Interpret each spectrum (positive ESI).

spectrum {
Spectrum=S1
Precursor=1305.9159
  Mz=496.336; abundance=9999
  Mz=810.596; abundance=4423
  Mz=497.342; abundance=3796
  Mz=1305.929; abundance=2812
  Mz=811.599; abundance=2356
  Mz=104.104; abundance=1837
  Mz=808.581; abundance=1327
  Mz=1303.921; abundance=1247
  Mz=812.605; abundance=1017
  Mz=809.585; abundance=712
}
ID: No confident match or formula. Eluted at 9.8 min.

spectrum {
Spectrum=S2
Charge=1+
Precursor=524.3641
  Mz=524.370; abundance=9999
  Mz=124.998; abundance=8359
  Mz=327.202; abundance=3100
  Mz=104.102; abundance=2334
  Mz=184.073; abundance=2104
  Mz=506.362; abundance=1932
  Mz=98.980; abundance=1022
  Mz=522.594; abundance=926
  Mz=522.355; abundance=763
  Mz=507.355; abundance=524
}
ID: Ion formula C26H55NO7P+; adduct and structure open. Confidence 1.00. Eluted at 10.6 min.
Fragment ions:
- 124.998: C2H6O4P+
- 184.073: C5H15NO4P+
- 524.370: C26H55NO7P+ precursor

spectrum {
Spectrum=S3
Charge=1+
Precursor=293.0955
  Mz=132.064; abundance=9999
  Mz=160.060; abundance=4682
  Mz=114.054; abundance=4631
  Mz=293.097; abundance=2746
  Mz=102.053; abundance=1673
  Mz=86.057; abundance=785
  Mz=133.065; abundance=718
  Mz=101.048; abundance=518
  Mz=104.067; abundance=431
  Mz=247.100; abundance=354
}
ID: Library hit: EDTA; C10H16N2O8; [M+H]+; O=C(O)CN(CCN(CC(=O)O)CC(=O)O)CC(=O)O. Eluted at 4.4 min.
Fragment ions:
- 114.054: C5H8NO2+
- 132.064: C5H10NO3+
- 160.060: C6H10NO4+
- 293.097: C10H17N2O8+ precursor

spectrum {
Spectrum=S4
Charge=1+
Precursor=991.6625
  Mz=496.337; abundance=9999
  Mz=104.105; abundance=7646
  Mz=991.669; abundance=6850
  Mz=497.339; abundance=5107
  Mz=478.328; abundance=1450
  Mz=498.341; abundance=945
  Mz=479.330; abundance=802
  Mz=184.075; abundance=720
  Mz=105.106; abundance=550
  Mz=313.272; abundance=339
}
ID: Ion formula C48H101N2O14P2+; adduct and structure open. Confidence 0.98. Eluted at 9.7 min.
Fragment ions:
- 184.075: C12H10NO+
- 991.669: C48H101N2O14P2+ precursor

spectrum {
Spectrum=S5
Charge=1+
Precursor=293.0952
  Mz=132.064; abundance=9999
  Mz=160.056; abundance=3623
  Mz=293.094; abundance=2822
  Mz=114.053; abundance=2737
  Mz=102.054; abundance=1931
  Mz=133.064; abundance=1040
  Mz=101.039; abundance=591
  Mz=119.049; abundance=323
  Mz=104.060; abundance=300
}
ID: [M+H]+ of C10H16N2O8: EDTA, O=C(O)CN(CCN(CC(=O)O)CC(=O)O)CC(=O)O. Confidence 0.94. Eluted at 4.6 min.
Ranked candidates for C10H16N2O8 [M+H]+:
- EDTA, O=C(O)CN(CCN(CC(=O)O)CC(=O)O)CC(=O)O 0.94
- something else 0.06
Fragment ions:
- 102.054: C4H8NO2+
- 132.064: C5H10NO3+
- 133.064: C9H9O+
- 293.094: C10H17N2O8+ precursor

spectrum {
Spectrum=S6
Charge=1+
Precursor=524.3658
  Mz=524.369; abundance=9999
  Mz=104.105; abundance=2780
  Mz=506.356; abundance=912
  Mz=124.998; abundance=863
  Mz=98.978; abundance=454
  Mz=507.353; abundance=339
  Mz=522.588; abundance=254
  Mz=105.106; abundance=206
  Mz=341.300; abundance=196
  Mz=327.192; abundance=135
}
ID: Ion formula C26H55NO7P+; adduct and structure open. Confidence 0.99. Eluted at 11.1 min.
Fragment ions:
- 104.105: C5H14NO+
- 327.192: C14H32O6P+
- 506.356: C26H53NO6P+ (H2O lost)
- 524.369: C26H55NO7P+ precursor

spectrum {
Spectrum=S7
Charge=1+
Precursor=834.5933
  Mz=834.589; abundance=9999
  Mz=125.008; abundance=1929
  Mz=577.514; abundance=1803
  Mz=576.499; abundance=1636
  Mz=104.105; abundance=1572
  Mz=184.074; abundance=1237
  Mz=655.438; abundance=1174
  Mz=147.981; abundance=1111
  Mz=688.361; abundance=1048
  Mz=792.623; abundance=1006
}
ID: Fragments are those of a phosphatidylcholine. Mass fits PC 40:6, C48H84NO8P, as [M+H]+. Eluted at 10.1 min.
Fragment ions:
- 184.074: C12H10NO+
- 577.514: C37H69O4+
- 834.589: C48H85NO8P+ precursor

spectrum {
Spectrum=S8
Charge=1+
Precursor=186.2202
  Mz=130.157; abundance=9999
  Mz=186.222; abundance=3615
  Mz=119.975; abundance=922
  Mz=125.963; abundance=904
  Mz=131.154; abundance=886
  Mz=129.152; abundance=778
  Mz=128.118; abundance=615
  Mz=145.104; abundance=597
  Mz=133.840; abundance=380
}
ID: Ion formula C12H28N+; adduct and structure open. Confidence 0.99. Eluted at 7.5 min.
Fragment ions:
- 130.157: C8H20N+ (C4H8 lost)
- 186.222: C12H28N+ precursor

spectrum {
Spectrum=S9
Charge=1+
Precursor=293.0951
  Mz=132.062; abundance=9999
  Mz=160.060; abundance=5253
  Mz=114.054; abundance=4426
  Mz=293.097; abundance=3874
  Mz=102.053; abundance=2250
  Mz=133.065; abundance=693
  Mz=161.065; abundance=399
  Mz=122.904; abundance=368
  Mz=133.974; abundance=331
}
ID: [M+H]+ of EDTA (C10H16N2O8); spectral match. O=C(O)CN(CCN(CC(=O)O)CC(=O)O)CC(=O)O. Eluted at 4.5 min.
Fragment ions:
- 114.054: C5H8NO2+
- 160.060: C6H10NO4+
- 293.097: C10H17N2O8+ precursor

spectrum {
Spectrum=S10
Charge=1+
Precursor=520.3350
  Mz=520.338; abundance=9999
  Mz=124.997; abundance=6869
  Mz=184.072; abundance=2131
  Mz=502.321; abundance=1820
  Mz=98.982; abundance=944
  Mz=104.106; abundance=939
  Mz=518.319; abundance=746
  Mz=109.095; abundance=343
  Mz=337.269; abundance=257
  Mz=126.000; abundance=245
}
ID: LPC 18:2, C26H50NO7P, [M+H]+; lysophosphatidylcholine by its class-specific fragments. Eluted at 9.2 min.
Fragment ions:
- 104.106: C5H14NO+
- 184.072: C5H15NO4P+
- 520.338: C26H51NO7P+ precursor

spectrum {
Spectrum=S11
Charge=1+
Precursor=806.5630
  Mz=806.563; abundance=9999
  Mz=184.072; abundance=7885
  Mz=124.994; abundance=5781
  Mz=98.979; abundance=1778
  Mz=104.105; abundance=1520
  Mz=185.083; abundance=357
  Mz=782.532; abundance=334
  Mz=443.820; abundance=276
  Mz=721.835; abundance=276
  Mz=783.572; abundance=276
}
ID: [M+H]+ of PC 38:6, C46H80NO8P (rule-based lipid annotation). Eluted at 10.4 min.
Fragment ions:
- 184.072: C5H15NO4P+
- 806.563: C46H81NO8P+ precursor

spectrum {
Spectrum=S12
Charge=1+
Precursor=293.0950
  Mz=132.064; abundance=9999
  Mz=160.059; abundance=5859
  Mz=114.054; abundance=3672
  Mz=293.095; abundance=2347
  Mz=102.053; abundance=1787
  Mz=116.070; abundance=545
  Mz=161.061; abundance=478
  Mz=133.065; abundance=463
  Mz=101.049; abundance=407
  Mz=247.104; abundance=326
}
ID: [M+H]+ of C10H16N2O8: EDTA, O=C(O)CN(CCN(CC(=O)O)CC(=O)O)CC(=O)O. Likely class: Carboxylic acids and derivatives. Confidence 0.94. Eluted at 4.3 min.
Ranked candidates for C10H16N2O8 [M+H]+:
- EDTA, O=C(O)CN(CCN(CC(=O)O)CC(=O)O)CC(=O)O 0.94
- something else 0.06
Fragment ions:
- 114.054: C5H8NO2+
- 116.070: C5H10NO2+
- 132.064: C5H10NO3+
- 160.059: C6H10NO4+
- 293.095: C10H17N2O8+ precursor

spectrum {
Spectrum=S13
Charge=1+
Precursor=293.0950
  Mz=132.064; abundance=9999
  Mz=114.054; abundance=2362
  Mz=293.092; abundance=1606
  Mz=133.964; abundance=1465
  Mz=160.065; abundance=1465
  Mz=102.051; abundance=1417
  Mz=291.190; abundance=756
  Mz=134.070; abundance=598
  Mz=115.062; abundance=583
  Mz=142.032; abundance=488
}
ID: [M+H]+ of C10H16N2O8: EDTA, O=C(O)CN(CCN(CC(=O)O)CC(=O)O)CC(=O)O. Confidence 0.91. Eluted at 7.0 min.
Ranked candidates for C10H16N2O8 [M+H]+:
- EDTA, O=C(O)CN(CCN(CC(=O)O)CC(=O)O)CC(=O)O 0.91
- something else 0.09
Fragment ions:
- 114.054: C5H8NO2+
- 132.064: C5H10NO3+

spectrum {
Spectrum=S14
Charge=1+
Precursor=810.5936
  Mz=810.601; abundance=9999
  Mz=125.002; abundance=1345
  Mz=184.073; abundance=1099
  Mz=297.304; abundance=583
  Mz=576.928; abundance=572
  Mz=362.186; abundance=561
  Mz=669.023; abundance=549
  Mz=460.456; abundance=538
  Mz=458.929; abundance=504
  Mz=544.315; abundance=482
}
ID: PC 38:4, C46H84NO8P, [M+H]+; phosphatidylcholine by its class-specific fragments. Eluted at 8.3 min.
Fragment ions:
- 184.073: C5H15NO4P+
- 362.186: C20H29NO3P+
- 544.315: C28H49O8P+•
- 810.601: C46H85NO8P+ precursor

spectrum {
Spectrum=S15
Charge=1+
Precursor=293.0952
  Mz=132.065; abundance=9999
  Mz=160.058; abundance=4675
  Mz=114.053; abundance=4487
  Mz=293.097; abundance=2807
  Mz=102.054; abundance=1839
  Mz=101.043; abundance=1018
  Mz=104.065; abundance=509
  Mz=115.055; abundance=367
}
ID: [M+H]+ of C10H16N2O8: EDTA, O=C(O)CN(CCN(CC(=O)O)CC(=O)O)CC(=O)O. Confidence 0.95. Eluted at 4.5 min.
Ranked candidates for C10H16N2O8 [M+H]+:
- EDTA, O=C(O)CN(CCN(CC(=O)O)CC(=O)O)CC(=O)O 0.95
- something else 0.05
Fragment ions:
- 102.054: C4H8NO2+
- 114.053: C5H8NO2+
- 132.065: C5H10NO3+
- 293.097: C10H17N2O8+ precursor

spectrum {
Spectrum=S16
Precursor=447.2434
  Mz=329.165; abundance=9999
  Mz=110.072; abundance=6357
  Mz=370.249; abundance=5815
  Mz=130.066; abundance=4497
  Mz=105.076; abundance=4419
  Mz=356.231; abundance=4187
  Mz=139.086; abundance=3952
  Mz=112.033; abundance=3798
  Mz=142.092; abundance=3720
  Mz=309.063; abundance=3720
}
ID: Unassigned. Eluted at 5.7 min.

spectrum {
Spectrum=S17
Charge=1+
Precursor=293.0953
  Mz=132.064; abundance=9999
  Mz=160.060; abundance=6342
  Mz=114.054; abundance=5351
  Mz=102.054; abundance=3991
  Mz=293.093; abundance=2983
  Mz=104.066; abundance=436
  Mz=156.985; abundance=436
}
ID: [M+H]+ of EDTA (C10H16N2O8); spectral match. OC(=O)CN(CCN(CC(=O)O)CC(=O)O)CC(=O)O. Eluted at 4.9 min.
Fragment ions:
- 102.054: C4H8NO2+
- 114.054: C5H8NO2+
- 132.064: C5H10NO3+
- 160.060: C6H10NO4+
- 293.093: C10H17N2O8+ precursor

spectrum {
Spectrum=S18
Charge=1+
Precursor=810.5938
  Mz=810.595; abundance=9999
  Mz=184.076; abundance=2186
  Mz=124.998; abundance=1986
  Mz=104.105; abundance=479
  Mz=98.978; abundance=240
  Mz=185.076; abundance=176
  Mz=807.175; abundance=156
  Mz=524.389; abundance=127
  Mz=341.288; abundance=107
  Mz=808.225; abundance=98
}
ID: C46H85NO8P+; most likely C46H84NO8P as [M+H]+. No structure assigned. Confidence 0.92. Eluted at 10.6 min.
Fragment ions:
- 124.998: C2H6O4P+
- 184.076: C12H10NO+
- 810.595: C46H85NO8P+ precursor

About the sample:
Species: Homo sapiens
Mass spectrometer: micrOTOF-Q II
Study design: Cells infected with SARS-CoV-2 are studied by metabolomics and lipidomics using HPLC-MS to find biomarkers of the inflammatory condition.
Data set: Study on the metabolomics and lipidomics approach of cells infected by SARS-CoV-2 virus
